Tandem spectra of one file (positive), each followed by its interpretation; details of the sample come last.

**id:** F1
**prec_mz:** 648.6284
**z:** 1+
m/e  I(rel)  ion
252.2684  12.3  C17H34N+
264.2685  100.0  C18H34N+
265.2720  20.8
282.2791  23.1  C18H36NO+
283.2838  4.6
630.6179  7.5  C42H80NO2+ (H2O lost)
631.6216  4.5
Annotation: Head-group and chain ions give ceramide: Cer 18:1;O2/24:1, C42H81NO3, [M+H]+. RT = 701 s

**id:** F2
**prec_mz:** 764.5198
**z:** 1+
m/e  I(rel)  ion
101.0712  70.3
184.0730  100.0
185.0757  13.7
186.0775  8.0
341.3043  6.2  C21H41O3+
627.5357  18.4  C41H71O4+
761.5776  4.1
Annotation: Ion formula C43H75NO8P+; adduct and structure open. Likely class: Glycerophospholipids. RT = 707 s

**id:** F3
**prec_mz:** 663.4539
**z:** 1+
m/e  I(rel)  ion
439.2044  25.8  C26H32O4P+
440.2077  8.2
495.2660  100.0  C30H40O4P+
496.2679  29.2
551.3276  76.1  C34H48O4P+
552.3328  26.4
553.3353  8.3
607.3902  47.1  C38H56O4P+ (C4H8 lost)
608.3947  21.8
663.4528  22.2  C42H64O4P+ precursor
Annotation: Neutral formula C42H63O4P ([M+H]+); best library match Tris(2,4-di-tert-butylphenyl)phosphate, SMILES C(C)(C)(C)c1ccc(OP(=O)(Oc2ccc(C(C)(C)C)cc2C(C)(C)C)Oc2ccc(C(C)(C)C)cc2C(C)(C)C)c(C(C)(C)C)c1. RT = 706 s

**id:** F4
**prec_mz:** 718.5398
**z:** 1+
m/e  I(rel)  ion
184.0731  18.9
239.2373  5.5  C16H31O+
265.2534  5.3  C18H33O+
308.2955  4.6  C20H38NO+
359.2586  11.7  C23H35O3+
577.5194  100.0  C37H69O4+
578.5215  43.5
579.5263  8.0
Annotation: Ion formula C39H77NO8P+; adduct and structure open. Likely class: Glycerophospholipids. RT = 789 s

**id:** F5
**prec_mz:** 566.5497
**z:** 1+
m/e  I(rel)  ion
252.2684  9.8  C17H34N+
264.2688  100.0  C18H34N+
265.2712  23.4
282.2789  20.0  C18H36NO+
Annotation: [M+H]+ of Cer 18:1;O2/18:0, C36H71NO3 (rule-based lipid annotation). RT = 724 s

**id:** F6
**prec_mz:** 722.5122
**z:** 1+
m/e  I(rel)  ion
131.0864  16.2  C10H11+
184.0714  10.9
266.2844  13.4  C18H36N+
279.2682  15.0  C19H35O+
359.2588  100.0  C23H35O3+
360.2628  23.2
364.2618  26.5
577.5287  11.8
578.5247  36.7
685.4362  26.5
Annotation: Ion formula C41H73NO7P+; adduct and structure open. Likely class: Glycerophospholipids. RT = 739 s

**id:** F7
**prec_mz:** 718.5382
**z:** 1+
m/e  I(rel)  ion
95.0862  11.9  C7H11+
184.0723  32.6
239.2383  8.1
265.2514  7.5  C18H33O+
279.2697  8.3
359.2581  61.0  C23H35O3+
360.2628  7.8
364.2591  10.1  C22H36O4+•
577.5177  100.0  C37H69O4+
578.5225  41.4
Annotation: Ion formula C39H77NO8P+; adduct and structure open. Likely class: Glycerophospholipids. RT = 721 s

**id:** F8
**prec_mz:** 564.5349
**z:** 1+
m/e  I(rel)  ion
250.2528  10.0  C17H32N+
262.2529  100.0  C18H32N+
263.2560  19.6
280.2629  17.0  C18H34NO+
546.5239  4.9  C36H68NO2+ (H2O lost)
Annotation: C36H70NO3+; most likely C36H69NO3 as [M+H]+. No structure assigned. Likely class: Sphingolipids. RT = 685 s

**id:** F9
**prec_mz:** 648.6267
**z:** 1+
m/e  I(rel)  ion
252.2695  12.9  C17H34N+
264.2687  100.0  C18H34N+
265.2726  18.8
282.2799  19.0  C18H36NO+
283.2829  5.2
630.6185  9.9  C42H80NO2+ (H2O lost)
631.6196  5.0
Annotation: [M+H]+ of Cer 18:1;O2/24:1, C42H81NO3 (rule-based lipid annotation). RT = 700 s

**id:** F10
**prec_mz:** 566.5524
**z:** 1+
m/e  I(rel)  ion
252.2695  12.3  C17H34N+
264.2682  100.0  C18H34N+
265.2710  21.9
282.2795  27.6  C18H36NO+
310.3102  7.5  C20H40NO+
564.6027  8.2
Annotation: Level 3: Cer 18:1;O2/18:0 | C36H71NO3 | [M+H]+. RT = 720 s

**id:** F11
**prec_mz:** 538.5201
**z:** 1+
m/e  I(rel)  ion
236.2372  6.6  C16H30N+
252.2684  10.1  C17H34N+
264.2684  100.0  C18H34N+
265.2715  21.9
282.2793  18.0  C18H36NO+
283.2830  4.5
Annotation: ceramide; Cer 18:1;O2/16:0; C34H67NO3; [M+H]+. RT = 683 s

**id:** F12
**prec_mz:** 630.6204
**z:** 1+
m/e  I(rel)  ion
252.2682  13.1  C17H34N+
264.2683  100.0  C18H34N+
265.2705  15.6
282.2793  16.6  C18H36NO+
630.6204  7.6  C42H80NO2+ precursor
Annotation: Lipid: Cer 18:1;O2/24:1 (C42H81NO3, [M+H-H2O]+). RT = 705 s

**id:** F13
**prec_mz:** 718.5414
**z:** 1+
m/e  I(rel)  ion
184.0741  16.4
265.2490  10.2
279.2664  7.4
308.2938  8.8  C20H38NO+
313.2780  6.4
359.2581  47.8  C23H35O3+
364.2639  8.8  C25H34NO+
577.5209  100.0  C37H69O4+
578.5208  65.7
579.5275  6.2
Annotation: Ion formula C39H77NO8P+; adduct and structure open. Likely class: Glycerophospholipids. RT = 760 s

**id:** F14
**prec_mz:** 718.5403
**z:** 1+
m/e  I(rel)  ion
184.0737  16.4
239.2366  4.7  C16H31O+
265.2524  5.2  C18H33O+
359.2587  15.6  C23H35O3+
577.5199  100.0  C37H69O4+
578.5232  39.5
579.5247  8.5
Annotation: Ion formula C39H77NO8P+; adduct and structure open. Likely class: Glycerophospholipids. RT = 787 s

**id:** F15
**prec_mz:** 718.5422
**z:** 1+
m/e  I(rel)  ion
109.0980  7.1
184.0722  27.6
265.2555  8.4
359.2586  60.4  C23H35O3+
364.2672  10.7
577.5198  100.0  C37H69O4+
578.5209  50.6
579.5242  11.5
581.4962  5.9
715.6689  6.1
Annotation: Ion formula C39H77NO8P+; adduct and structure open. RT = 728 s

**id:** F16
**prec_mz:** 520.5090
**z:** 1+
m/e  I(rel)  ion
184.0717  10.4
252.2674  15.2  C17H34N+
264.2690  100.0  C18H34N+
265.2757  19.6
282.2794  12.4  C18H36NO+
283.2825  7.4
Annotation: Head-group and chain ions give ceramide: Cer 18:1;O2/16:0, C34H67NO3, [M+H-H2O]+. Double-bond positions are not determined. RT = 684 s

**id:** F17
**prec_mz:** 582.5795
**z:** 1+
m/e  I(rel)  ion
282.2755  5.2
298.3101  64.9  C19H40NO+
299.3131  9.8
311.2939  60.0  C20H39O2+
312.2984  13.6
316.3200  4.7  C19H42NO2+
579.6632  12.9
580.6718  3.8
582.5826  100.0  C37H76NO3+ precursor
Annotation: Ion formula C37H76NO3+; adduct and structure open. RT = 700 s

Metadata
Source given for the study: food metagenome
Acquired on: maXis
Extract: ethanol-water (19:1)
Material: lamb
Method: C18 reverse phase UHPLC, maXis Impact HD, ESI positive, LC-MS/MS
Title: GFOP - Food - Italy - Italy plate1
Keywords: food, Italy
